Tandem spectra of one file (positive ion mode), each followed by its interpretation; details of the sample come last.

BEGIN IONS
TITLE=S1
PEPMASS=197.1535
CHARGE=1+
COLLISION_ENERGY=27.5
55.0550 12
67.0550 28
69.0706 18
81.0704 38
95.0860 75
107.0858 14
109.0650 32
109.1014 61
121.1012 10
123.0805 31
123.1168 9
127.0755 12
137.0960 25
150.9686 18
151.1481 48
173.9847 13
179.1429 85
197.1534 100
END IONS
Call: Ion formula C12H21O2+; adduct and structure open.

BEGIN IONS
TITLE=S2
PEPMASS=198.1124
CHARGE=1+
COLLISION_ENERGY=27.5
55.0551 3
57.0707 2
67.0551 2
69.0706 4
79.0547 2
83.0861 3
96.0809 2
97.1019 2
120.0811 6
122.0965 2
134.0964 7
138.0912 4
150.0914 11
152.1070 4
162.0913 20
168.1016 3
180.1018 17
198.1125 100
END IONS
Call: Likely formula C10H15NO3 ([M+H]+, ion C10H16NO3+).

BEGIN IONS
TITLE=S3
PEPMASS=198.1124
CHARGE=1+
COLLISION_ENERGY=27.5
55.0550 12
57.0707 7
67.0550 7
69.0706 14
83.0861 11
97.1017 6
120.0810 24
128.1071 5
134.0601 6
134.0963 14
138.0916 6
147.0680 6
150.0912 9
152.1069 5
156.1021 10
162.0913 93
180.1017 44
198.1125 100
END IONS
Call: Likely formula C10H15NO3 ([M+H]+, ion C10H16NO3+).

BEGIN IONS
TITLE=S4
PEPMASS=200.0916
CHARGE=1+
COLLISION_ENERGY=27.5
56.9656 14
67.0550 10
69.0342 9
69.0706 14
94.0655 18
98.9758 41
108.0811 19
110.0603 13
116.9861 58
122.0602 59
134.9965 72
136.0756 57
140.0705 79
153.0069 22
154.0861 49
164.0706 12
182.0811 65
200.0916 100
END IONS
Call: Ion formula C9H14NO4+; adduct and structure open.

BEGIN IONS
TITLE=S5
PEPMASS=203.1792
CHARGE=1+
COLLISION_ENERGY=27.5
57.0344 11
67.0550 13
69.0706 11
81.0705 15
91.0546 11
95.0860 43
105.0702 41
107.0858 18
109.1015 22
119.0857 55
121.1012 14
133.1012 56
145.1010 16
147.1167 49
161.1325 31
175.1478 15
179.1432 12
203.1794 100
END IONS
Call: Ion formula C15H23+; adduct and structure open.

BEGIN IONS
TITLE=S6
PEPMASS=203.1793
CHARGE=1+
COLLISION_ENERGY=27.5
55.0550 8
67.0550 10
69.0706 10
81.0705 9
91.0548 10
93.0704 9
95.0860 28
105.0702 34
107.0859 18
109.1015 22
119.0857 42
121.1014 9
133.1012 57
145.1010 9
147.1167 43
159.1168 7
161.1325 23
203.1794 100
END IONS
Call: Ion formula C15H23+; adduct and structure open.

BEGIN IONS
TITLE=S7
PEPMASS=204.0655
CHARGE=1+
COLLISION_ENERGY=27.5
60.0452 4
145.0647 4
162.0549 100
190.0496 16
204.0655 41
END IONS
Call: Ion formula C11H10NO3+; adduct and structure open.

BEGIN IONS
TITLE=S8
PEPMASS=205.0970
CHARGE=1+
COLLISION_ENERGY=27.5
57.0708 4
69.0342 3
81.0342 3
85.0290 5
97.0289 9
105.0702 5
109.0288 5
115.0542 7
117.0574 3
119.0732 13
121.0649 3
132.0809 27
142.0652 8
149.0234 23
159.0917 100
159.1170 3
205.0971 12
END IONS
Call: Likely formula C11H12N2O2 ([M+H]+, ion C11H13N2O2+). Likely class: Carboxylic acids and derivatives.
Candidates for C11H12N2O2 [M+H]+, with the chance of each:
- 2-amino-3-[4-(cyanomethyl)phenyl]propanoic acid, N#CCc1ccc(CC(N)C(=O)O)cc1 0.24
- 3-(7aH-indol-3-yl)-2-aminopropanoic acid, NC(CC1=C2C=CC=CC2N=C1)C(=O)O 0.07
- N#CCNC(Cc1ccccc1)C(=O)O (in silico) 0.03
- not listed 0.66

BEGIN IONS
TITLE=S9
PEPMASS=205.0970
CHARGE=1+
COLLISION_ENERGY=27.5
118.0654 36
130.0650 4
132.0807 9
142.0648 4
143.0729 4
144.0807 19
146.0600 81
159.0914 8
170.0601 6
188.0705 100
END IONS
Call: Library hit: Tryptophan; C11H12N2O2; [M+H]+; c1ccc2[nH]cc(CC(N)C(=O)O)c2c1.

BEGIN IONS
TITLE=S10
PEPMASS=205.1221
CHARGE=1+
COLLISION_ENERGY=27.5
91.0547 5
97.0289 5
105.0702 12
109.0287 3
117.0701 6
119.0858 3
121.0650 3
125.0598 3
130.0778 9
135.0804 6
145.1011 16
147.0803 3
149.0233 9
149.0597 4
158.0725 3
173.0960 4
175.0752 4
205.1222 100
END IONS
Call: Ion formula C13H17O2+; adduct and structure open.

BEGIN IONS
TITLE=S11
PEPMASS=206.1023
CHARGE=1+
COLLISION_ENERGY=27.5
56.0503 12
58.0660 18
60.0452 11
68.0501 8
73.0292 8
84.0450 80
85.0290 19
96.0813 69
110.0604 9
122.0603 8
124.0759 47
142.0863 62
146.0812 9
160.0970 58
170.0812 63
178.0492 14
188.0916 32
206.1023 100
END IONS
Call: Likely formula C8H15NO5 ([M+H]+, ion C8H16NO5+).

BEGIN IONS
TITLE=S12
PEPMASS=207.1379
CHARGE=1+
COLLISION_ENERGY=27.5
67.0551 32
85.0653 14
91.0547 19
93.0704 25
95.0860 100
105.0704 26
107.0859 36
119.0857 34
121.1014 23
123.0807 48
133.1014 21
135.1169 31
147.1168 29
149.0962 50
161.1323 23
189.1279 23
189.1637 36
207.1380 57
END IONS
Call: Ion formula C13H19O2+; adduct and structure open.
Candidates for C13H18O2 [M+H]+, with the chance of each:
- 4-Oxo-b-ionone, CC(=O)C=CC1=C(C)C(=O)CCC1(C)C 0.08
- 3,5,5-trimethyl-4-[(E)-3-oxobut-1-enyl]cyclohex-2-en-1-one, CC(=O)C=CC1C(C)=CC(=O)CC1(C)C 0.05
- not listed 0.87

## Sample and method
Study organism: Ormosia hosiei
Mass spectrometer: Q Exactive
Study: Reference metabolome of Ormosia hosiei, several tissues, redundant spectra removed
